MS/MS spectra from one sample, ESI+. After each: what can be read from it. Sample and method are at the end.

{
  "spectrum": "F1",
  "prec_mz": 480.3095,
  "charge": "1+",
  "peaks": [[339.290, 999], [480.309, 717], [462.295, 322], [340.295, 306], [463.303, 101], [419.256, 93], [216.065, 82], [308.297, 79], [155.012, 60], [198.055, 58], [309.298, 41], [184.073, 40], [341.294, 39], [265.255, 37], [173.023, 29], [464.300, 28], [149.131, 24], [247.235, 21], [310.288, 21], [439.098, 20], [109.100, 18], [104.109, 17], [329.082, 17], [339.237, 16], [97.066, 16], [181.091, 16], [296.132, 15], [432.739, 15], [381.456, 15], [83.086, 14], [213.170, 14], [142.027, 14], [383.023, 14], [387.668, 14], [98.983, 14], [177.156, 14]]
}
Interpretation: Assigned ions: 308.297 C20H38NO+, 216.065 C5H15NO6P+, 198.055 C5H13NO5P+, 155.012 C3H8O5P+. [M+H]+ of LPE 18:1, C23H46NO7P (rule-based lipid annotation). Double-bond position and branching are not determined. Eluted at 8.5 min.

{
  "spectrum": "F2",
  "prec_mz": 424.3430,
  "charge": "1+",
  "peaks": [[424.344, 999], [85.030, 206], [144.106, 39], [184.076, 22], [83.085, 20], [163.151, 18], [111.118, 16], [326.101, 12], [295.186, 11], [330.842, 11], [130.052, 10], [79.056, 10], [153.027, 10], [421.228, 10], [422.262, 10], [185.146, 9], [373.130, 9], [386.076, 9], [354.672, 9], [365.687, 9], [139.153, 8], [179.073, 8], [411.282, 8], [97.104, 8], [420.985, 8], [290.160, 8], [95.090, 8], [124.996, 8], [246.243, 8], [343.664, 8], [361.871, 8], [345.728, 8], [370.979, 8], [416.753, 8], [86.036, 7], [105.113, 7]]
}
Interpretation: Peaks explained: 111.118 C8H15+, 85.030 C4H5O2+, 83.085 C6H11+. The ion is C25H46NO4+. Eluted at 8.6 min.

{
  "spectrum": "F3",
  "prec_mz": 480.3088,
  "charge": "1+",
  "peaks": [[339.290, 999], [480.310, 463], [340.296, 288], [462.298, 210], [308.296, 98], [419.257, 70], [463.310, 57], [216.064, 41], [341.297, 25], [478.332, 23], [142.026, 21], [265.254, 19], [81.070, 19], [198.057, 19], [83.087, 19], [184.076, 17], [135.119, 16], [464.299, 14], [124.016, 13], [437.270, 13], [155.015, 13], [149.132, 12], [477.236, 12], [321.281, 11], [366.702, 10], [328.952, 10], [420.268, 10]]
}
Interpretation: Assigned ions: 339.290 C21H39O3+, 308.296 C20H38NO+. Fragments are those of a lysophosphatidylethanolamine. Mass fits LPE 18:1, C23H46NO7P, as [M+H]+. The chain is known only by its carbons and double bonds. Eluted at 8.5 min.

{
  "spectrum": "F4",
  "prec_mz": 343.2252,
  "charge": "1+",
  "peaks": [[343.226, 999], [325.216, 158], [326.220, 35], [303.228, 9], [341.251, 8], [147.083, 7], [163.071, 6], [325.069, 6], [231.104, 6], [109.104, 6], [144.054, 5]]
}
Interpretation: The ion is C20H32NaO3+. Eluted at 8.7 min.
Possible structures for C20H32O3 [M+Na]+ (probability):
C=CC(C)(O)CCC1C(=C)CCC2C(C)(C(=O)O)CCCC12C: 17%
not listed: 83%

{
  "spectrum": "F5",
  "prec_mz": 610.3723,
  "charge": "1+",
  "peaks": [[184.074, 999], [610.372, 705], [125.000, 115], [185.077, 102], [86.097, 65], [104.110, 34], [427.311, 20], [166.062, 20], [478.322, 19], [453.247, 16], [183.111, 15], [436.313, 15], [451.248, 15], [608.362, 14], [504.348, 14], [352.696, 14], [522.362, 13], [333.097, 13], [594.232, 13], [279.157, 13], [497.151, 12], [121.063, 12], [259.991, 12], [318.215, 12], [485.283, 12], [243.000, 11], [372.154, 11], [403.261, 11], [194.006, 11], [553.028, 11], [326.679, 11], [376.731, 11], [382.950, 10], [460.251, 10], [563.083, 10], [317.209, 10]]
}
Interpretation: Fragment formulas: 184.074 C5H15NO4P+, 86.097 C5H12N+. C29H56NO10P, [M+H]+: PC 21:1;O2 or an isomer (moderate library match). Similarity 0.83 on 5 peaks. Eluted at 8.6 min.

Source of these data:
Sample origin: Mus musculus
Mass spectrometer: maXis 4G
Study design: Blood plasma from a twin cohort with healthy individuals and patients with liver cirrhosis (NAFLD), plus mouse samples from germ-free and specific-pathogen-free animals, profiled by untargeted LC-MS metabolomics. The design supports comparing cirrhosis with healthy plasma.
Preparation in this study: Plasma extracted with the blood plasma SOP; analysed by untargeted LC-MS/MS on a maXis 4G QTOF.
Sample: group: germ-free mouse
Dataset: Nobel twin study blood plasma
